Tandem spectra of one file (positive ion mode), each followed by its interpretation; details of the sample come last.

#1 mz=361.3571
69.0700:3[C5H9+] 72.0808:13[C4H10N+] 81.0699:9[C6H9+] 93.0699:6[C7H9+] 95.0853:8[C7H11+] 107.0853:7[C8H11+] 109.1008:8[C8H13+] 121.1007:4[C9H13+] 123.1165:5[C9H15+] 135.1165:6[C10H15+] 140.1426:4[C9H18N+] 149.1321:8[C11H17+] 157.1694:3[C9H21N2+] 361.3570:100[C24H45N2+ precursor]
Call: Ion C24H45N2+, likely [M+H]+ of C24H44N2; structure open. tR 479 s.

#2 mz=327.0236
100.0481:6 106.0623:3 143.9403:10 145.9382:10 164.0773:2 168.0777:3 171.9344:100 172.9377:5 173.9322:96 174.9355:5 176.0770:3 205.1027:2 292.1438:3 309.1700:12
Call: Unknown. tR 325 s.

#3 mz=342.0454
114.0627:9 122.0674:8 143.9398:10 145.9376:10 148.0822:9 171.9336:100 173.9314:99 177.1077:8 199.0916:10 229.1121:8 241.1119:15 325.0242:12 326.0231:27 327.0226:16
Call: Not annotated. tR 343 s.

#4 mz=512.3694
86.0962:18[C5H12N+] 104.1066:100[C5H14NO+] 105.1102:7 124.9991:27[C2H6O4P+] 171.9380:7 173.9370:7 184.0727:58[C5H15NO4P+] 185.0756:6 512.3704:100[C25H55NO7P+ precursor]
Call: The ion is C25H55NO7P+. Likely class: Glycerophospholipids. tR 570 s.

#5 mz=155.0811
95.0608:7[C5H7N2+ (C2H4O2 lost)] 109.0759:35[C6H9N2+ (CH2O2 lost)] 110.0835:24 111.0904:4 137.0712:3[C7H9N2O+ (H2O lost)] 155.0812:100[C7H11N2O2+ precursor]
Call: The ion is C7H11N2O2+. tR 125 s.

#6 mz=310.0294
144.0677:6 171.0551:6[C10H7N2O+] 172.0627:78[C10H8N2O+•] 173.0657:6 188.0816:6[C10H10N3O+] 189.0893:31[C10H11N3O+•] 214.0847:3 231.1109:6 250.9811:62[C10H8BrN2O+ (CH5N3 lost)] 251.9845:6 252.9790:53 265.9922:4[C10H9BrN3O+ (CH4N2 lost)] 267.9912:4 310.0294:100[C11H13BrN5O+ precursor]
Call: Ion C11H13BrN5O+, likely [M+H]+ of C11H12BrN5O; structure open. tR 156 s.
Possible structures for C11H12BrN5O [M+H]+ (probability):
  Monobromoisophakellin, NC1=NC23CCCN2C(=O)c2[nH]cc(Br)c2C3N1: 18%
  monobromophakellin, NC1=NC23CCCN2C(=O)c2cc(Br)cn2C3N1: 9%
  NC1=NC2n3c(Br)ccc3C(=O)N3CCCC23N1: 7%
  NC1=NC2c3cc(Br)[nH]c3C(=O)N3CCCC23N1 (in silico): 3%
  none of these: 63%

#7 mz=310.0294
144.0680:7 171.0552:7[C10H7N2O+] 172.0629:81[C10H8N2O+•] 173.0662:7 188.0816:6[C10H10N3O+] 189.0894:33[C10H11N3O+•] 214.0846:3 231.1112:6 250.9813:60[C10H8BrN2O+ (CH5N3 lost)] 251.9846:7 252.9792:56 265.9925:4[C10H9BrN3O+ (CH4N2 lost)] 267.9911:4 310.0296:100[C11H13BrN5O+ precursor]
Call: Ion C11H13BrN5O+, likely [M+H]+ of C11H12BrN5O; structure open. tR 158 s.
Possible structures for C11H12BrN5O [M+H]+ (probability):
  Monobromoisophakellin, NC1=NC23CCCN2C(=O)c2[nH]cc(Br)c2C3N1: 18%
  monobromophakellin, NC1=NC23CCCN2C(=O)c2cc(Br)cn2C3N1: 9%
  NC1=NC2n3c(Br)ccc3C(=O)N3CCCC23N1: 7%
  NC1=NC2c3cc(Br)[nH]c3C(=O)N3CCCC23N1 (in silico): 3%
  none of these: 63%

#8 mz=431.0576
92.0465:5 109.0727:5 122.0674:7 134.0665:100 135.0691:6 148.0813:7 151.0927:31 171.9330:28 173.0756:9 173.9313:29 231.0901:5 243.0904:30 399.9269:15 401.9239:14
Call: No annotation. tR 349 s.

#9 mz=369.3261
121.1012:5[C9H13+] 133.1008:4[C10H13+] 145.1011:4[C11H13+] 147.1163:4[C11H15+] 171.9395:7 173.9369:6 178.1597:6 190.1585:4[C13H20N+] 192.1744:14[C13H22N+] 204.1752:3[C14H22N+] 312.2691:4[C22H34N+ (C3H7N lost)] 326.2855:5 343.3114:4[C23H39N2+ (C2H2 lost)] 369.3269:100[C25H41N2+ precursor]
Call: Ion C25H41N2+, likely [M+H]+ of C25H40N2; structure open. tR 432 s.
Possible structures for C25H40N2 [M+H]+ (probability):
  Haliclonadiamine, C1=CC2C(CC3CCCCC32)NCCCNC2CC3CCCCC3C2C=C1: 30%
  1,3-bis(1-tricyclo[5.3.1.03,9]undecanyl)imidazolidine, C1CC2CC3CC(N4CCN(C56CC7CCCC(C5)C(C7)C6)C4)(C2)CC3C1: 8%
  1,4-bis(2-adamantyl)-1,4-diazepane, C1CN(C2C3CC4CC(C3)CC2C4)CCN(C2C3CC4CC(C3)CC2C4)C1: 6%
  none of these: 56%

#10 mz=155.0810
95.0604:8[C5H7N2+ (C2H4O2 lost)] 109.0759:34[C6H9N2+ (CH2O2 lost)] 110.0832:24 111.0900:3 155.0813:100[C7H11N2O2+ precursor]
Call: The ion is C7H11N2O2+. tR 124 s.

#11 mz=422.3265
81.0698:3 93.0696:4[C7H9+] 95.0852:20[C7H11+] 96.0885:2 105.0695:2 107.0851:7[C8H11+] 109.1008:5[C8H13+] 119.0851:2 121.1006:14[C9H13+] 123.1162:3 135.1164:3 150.0767:100[C6H8N5+] 151.0792:8 422.3273:94[C26H40N5+ precursor]
Call: Ion C26H40N5+, likely [M]+ of C26H40N5; structure open. tR 561 s.
Possible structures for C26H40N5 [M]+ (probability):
  CC(=CC[n+]1cn(C)c2ncnc(N)c21)CCC1(C)C(C)CCC2(C)C(C)=CCCC21: 17%
  CC(=CCn1c[n+](C)c2ncnc(N)c21)CCC1(C)C2=CCCC(C)(C)C2CCC1C: 13%
  CC(=CCn1c[n+](C)c2c(N)ncnc21)CCC1(C)C(C)CCC2(C)C(C)=CCCC21: 12%
  agelasine D, C=C1CCC2C(C)(C)CCCC2(C)C1CCC(C)=CCn1c[n+](C)c2ncnc(N)c21: 7%
  CC(=CC[N+]1=CN(C)c2nncc(N)c21)CCC1(C)C2=CCCC(C)(C)C2CCC1C: 7%
  none of these: 44%

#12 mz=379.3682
70.0653:4[C4H8N+] 72.0811:11[C4H10N+] 84.0810:24[C5H10N+] 86.0969:5[C5H12N+] 98.0968:4[C6H12N+] 101.1079:2[C5H13N2+] 123.1171:2[C9H15+] 138.1277:10[C9H16N+] 169.1700:10[C10H21N2+] 171.9389:7 173.9368:7 290.2848:3[C20H36N+ (C4H11NO lost)] 361.3579:6[C24H45N2+ (H2O lost)] 379.3680:100[C24H47N2O+ precursor]
Call: Ion C24H47N2O+, likely [M+H]+ of C24H46N2O; structure open. tR 427 s.

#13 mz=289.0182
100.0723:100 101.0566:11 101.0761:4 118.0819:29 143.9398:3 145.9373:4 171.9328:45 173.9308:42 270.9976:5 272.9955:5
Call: No confident match or formula. tR 351 s.

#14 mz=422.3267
81.0700:2 93.0698:3 95.0852:19[C7H11+] 107.0852:6[C8H11+] 109.1009:4[C8H13+] 121.1007:8[C9H13+] 123.1164:2 135.1163:2 149.1316:2 150.0768:100[C6H8N5+] 151.0793:7 171.9384:4 173.9364:5 422.3274:84[C26H40N5+ precursor]
Call: Ion C26H40N5+, likely [M]+ of C26H40N5; structure open. tR 558 s.
Possible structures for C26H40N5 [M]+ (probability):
  CC(=CC[n+]1cn(C)c2ncnc(N)c21)CCC1(C)C(C)CCC2(C)C(C)=CCCC21: 17%
  CC(=CCn1c[n+](C)c2ncnc(N)c21)CCC1(C)C2=CCCC(C)(C)C2CCC1C: 13%
  CC(=CCn1c[n+](C)c2c(N)ncnc21)CCC1(C)C(C)CCC2(C)C(C)=CCCC21: 12%
  agelasine D, C=C1CCC2C(C)(C)CCCC2(C)C1CCC(C)=CCn1c[n+](C)c2ncnc(N)c21: 7%
  CC(=CC[N+]1=CN(C)c2nncc(N)c21)CCC1(C)C2=CCCC(C)(C)C2CCC1C: 7%
  none of these: 44%

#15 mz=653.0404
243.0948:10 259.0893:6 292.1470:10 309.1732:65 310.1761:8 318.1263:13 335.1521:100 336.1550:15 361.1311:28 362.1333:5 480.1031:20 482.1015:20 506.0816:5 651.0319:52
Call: No annotation. tR 324 s.

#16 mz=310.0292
144.0679:6 171.0551:7[C10H7N2O+] 172.0629:78[C10H8N2O+•] 173.0662:6 188.0816:6[C10H10N3O+] 189.0894:31[C10H11N3O+•] 214.0848:3 231.1113:7 250.9813:62[C10H8BrN2O+ (CH5N3 lost)] 251.9847:6 252.9794:53 265.9926:4[C10H9BrN3O+ (CH4N2 lost)] 267.9910:3 310.0299:100[C11H13BrN5O+ precursor]
Call: Ion C11H13BrN5O+, likely [M+H]+ of C11H12BrN5O; structure open. tR 122 s.
Possible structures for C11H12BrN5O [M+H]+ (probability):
  Monobromoisophakellin, NC1=NC23CCCN2C(=O)c2[nH]cc(Br)c2C3N1: 18%
  monobromophakellin, NC1=NC23CCCN2C(=O)c2cc(Br)cn2C3N1: 9%
  NC1=NC2n3c(Br)ccc3C(=O)N3CCCC23N1: 7%
  NC1=NC2c3cc(Br)[nH]c3C(=O)N3CCCC23N1 (in silico): 3%
  none of these: 63%

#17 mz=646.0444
186.0657:19[C10H8N3O+] 203.0923:56[C10H11N4O+] 218.0920:64 221.1029:19[C10H13N4O2+] 238.1290:67[C10H16N5O2+] 264.1088:43 270.1559:17 296.1350:25 596.0076:27[C19H13BrF2N9O7+ (CH6O2 lost)] 612.0193:48[C19H16BrFN9O9+ (CH3F lost)] 614.0173:100[C19H15BrF2N9O8+ (CH4O lost)] 615.0208:24 616.0162:48 646.0437:31[C20H19BrF2N9O9+ precursor]
Call: Formula C20H18BrF2N9O9 ([M+H]+), rings plus double bonds: 15. No structure assigned. tR 396 s.

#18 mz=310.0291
144.0679:7 171.0548:7[C10H7N2O+] 172.0626:81[C10H8N2O+•] 173.0658:7 188.0813:6[C10H10N3O+] 189.0891:31[C10H11N3O+•] 214.0843:3 231.1108:7 250.9809:64[C10H8BrN2O+ (CH5N3 lost)] 251.9840:7 252.9789:55 265.9919:4[C10H9BrN3O+ (CH4N2 lost)] 267.9903:4 310.0292:100[C11H13BrN5O+ precursor]
Call: Ion C11H13BrN5O+, likely [M+H]+ of C11H12BrN5O; structure open. tR 125 s.
Possible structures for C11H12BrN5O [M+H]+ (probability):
  Monobromoisophakellin, NC1=NC23CCCN2C(=O)c2[nH]cc(Br)c2C3N1: 18%
  monobromophakellin, NC1=NC23CCCN2C(=O)c2cc(Br)cn2C3N1: 9%
  NC1=NC2n3c(Br)ccc3C(=O)N3CCCC23N1: 7%
  NC1=NC2c3cc(Br)[nH]c3C(=O)N3CCCC23N1 (in silico): 3%
  none of these: 63%

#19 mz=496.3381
72.0806:13[C4H10N+] 86.0962:9[C5H12N+] 104.1066:13[C5H14NO+] 124.9993:9[C2H6O4P+] 171.9384:6 173.9358:6 184.0727:100[C5H15NO4P+] 185.0760:7 325.2729:25[C20H37O3+] 494.3236:19 496.3394:50[C24H51NO7P+ precursor]
Call: lysophosphatidylcholine; LPC 16:0; C24H50NO7P; [M+H]+. tR 572 s.

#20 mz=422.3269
81.0698:7[C6H9+] 95.0852:9[C7H11+] 107.0851:5[C8H11+] 109.1006:7[C8H13+] 119.0848:6[C9H11+] 121.1007:5[C9H13+] 123.1160:6[C9H15+] 149.1314:7[C11H17+] 150.0768:100[C6H8N5+] 151.0792:7 171.9386:22 173.9368:22 420.3119:30 422.3273:26[C26H40N5+ precursor]
Call: C26H40N5, [M]+: Agelasine E or an isomer (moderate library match). C=C1CCCC(C)(C)C1CCC(C)=CCCC(C)=CCn1c[n+](C)c2ncnc(N)c21. tR 547 s.

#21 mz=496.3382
86.0965:17[C5H12N+] 104.1068:55[C5H14NO+] 124.9994:19[C2H6O4P+] 171.9393:8 173.9367:9 184.0731:100[C5H15NO4P+] 325.2733:22[C20H37O3+] 326.2756:6 494.3600:10 496.3395:70[C24H51NO7P+ precursor]
Call: Level 3: LPC 16:0 | C24H50NO7P | [M+H]+. Branching and the place of the chain on the backbone are not determined. tR 587 s.

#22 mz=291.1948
217.1577:3 233.1533:24[C15H21O2+ (C3H6O lost)] 249.1844:100[C16H25O2+ (C2H2O lost)] 250.1880:16 291.1948:65[C18H27O3+ precursor]
Call: The ion is C18H27O3+. tR 567 s.
Possible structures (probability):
  COC(=O)CC(O)c1cc(C(C)(C)C)c(O)c(C(C)(C)C)c1 as [M+H-H2O]+: 8%
  1-(3,5-ditert-butyl-4-hydroxyphenyl)butane-1,3-dione, CC(=O)CC(=O)c1cc(C(C)(C)C)c(O)c(C(C)(C)C)c1 as [M+H]+: 5%
  none of these: 87%

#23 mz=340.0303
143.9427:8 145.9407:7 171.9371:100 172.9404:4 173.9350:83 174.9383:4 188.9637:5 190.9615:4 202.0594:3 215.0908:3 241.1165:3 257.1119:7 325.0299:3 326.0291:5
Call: Unknown. tR 360 s.

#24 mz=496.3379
72.0806:12[C4H10N+] 86.0959:9[C5H12N+] 104.1065:16[C5H14NO+] 124.9998:9[C2H6O4P+] 171.9387:6 173.9361:6 184.0727:100[C5H15NO4P+] 185.0754:5 325.2733:26[C20H37O3+] 326.2787:5 494.3252:14 496.3400:49[C24H51NO7P+ precursor]
Call: [M+H]+ of LPC 16:0, C24H50NO7P (rule-based lipid annotation). tR 570 s.

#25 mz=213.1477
91.0542:7[C7H7+] 93.0697:10[C7H9+] 97.0650:9[C6H9O+] 107.0851:16[C8H11+] 109.0639:6[C7H9O+] 111.0437:63[C6H7O2+] 125.0593:33[C7H9O2+ (C5H12O lost)] 135.0798:9[C9H11O+ (C3H10O2 lost)] 135.1158:20[C10H15+ (C2H6O3 lost)] 145.1009:9[C11H13+ (CH8O3 lost)] 163.1112:26[C11H15O+ (CH6O2 lost)] 181.1216:100[C11H17O2+ (CH4O lost)] 182.1247:10 195.1374:8[C12H19O2+ (H2O lost)]
Call: The ion is C12H21O3+. tR 526 s.

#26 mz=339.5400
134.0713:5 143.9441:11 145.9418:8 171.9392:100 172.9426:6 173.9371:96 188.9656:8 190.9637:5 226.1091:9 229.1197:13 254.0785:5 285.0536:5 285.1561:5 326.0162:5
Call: Not annotated. tR 303 s.

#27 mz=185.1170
67.0547:6[C5H7+] 77.0388:7[C6H5+] 79.0543:16[C6H7+] 81.0701:12[C6H9+] 91.0544:28[C7H7+ (C3H10O3 lost)] 93.0700:11[C7H9+ (C3H8O3 lost)] 95.0858:26[C7H11+ (C3H6O3 lost)] 105.0699:13[C8H9+ (C2H8O3 lost)] 107.0855:11[C8H11+ (C2H6O3 lost)] 111.0440:80[C6H7O2+ (C4H10O lost)] 121.1009:10[C9H13+ (CH2O2 + H2O lost)] 153.0907:100[C9H13O2+ (CH4O lost)] 154.0936:11 167.1063:7[C10H15O2+ (H2O lost)]
Call: Ion C10H17O3+, likely [M+H]+ of C10H16O3; structure open. tR 432 s.

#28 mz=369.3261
121.1008:6[C9H13+] 133.1006:4[C10H13+] 145.1011:5[C11H13+] 171.9393:7 173.9365:7 178.1595:8[C12H20N+] 192.1744:18[C13H22N+] 193.1774:4 204.1745:5[C14H22N+] 326.2855:5 343.3116:4[C23H39N2+ (C2H2 lost)] 369.3269:100[C25H41N2+ precursor]
Call: Ion C25H41N2+, likely [M+H]+ of C25H40N2; structure open. tR 434 s.
Possible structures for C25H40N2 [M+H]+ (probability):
  Haliclonadiamine, C1=CC2C(CC3CCCCC32)NCCCNC2CC3CCCCC3C2C=C1: 30%
  1,3-bis(1-tricyclo[5.3.1.03,9]undecanyl)imidazolidine, C1CC2CC3CC(N4CCN(C56CC7CCCC(C5)C(C7)C6)C4)(C2)CC3C1: 8%
  1,4-bis(2-adamantyl)-1,4-diazepane, C1CN(C2C3CC4CC(C3)CC2C4)CCN(C2C3CC4CC(C3)CC2C4)C1: 6%
  none of these: 56%

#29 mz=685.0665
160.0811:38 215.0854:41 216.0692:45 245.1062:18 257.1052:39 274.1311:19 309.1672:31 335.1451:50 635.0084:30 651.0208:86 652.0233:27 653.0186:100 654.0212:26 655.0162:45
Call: Unassigned. tR 334 s.

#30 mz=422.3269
81.0701:5[C6H9+] 95.0858:5[C7H11+] 107.0852:7[C8H11+] 109.1010:5[C8H13+] 119.0849:11[C9H11+] 121.1008:5[C9H13+] 123.1158:6[C9H15+] 149.1317:7[C11H17+] 150.0767:100[C6H8N5+] 151.0791:7 171.9386:23 173.9365:27 420.3117:37 422.3274:26[C26H40N5+ precursor]
Call: [M]+ of C26H40N5. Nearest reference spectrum Agelasine E, n1cnc(N)c2c1[n+](C)cn2CC=C(C)CCC=C(C)CCC1C(=C)CCCC1(C)C; the fit is partial, so an isomer is as likely. tR 548 s.

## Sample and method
Source: Agelas (sponge)
Extract: dichloromethane-methanol (1:1)
Method: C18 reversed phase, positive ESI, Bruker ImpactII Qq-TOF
Material: frozen sponge tissue
Setting: Solomon Islands
Data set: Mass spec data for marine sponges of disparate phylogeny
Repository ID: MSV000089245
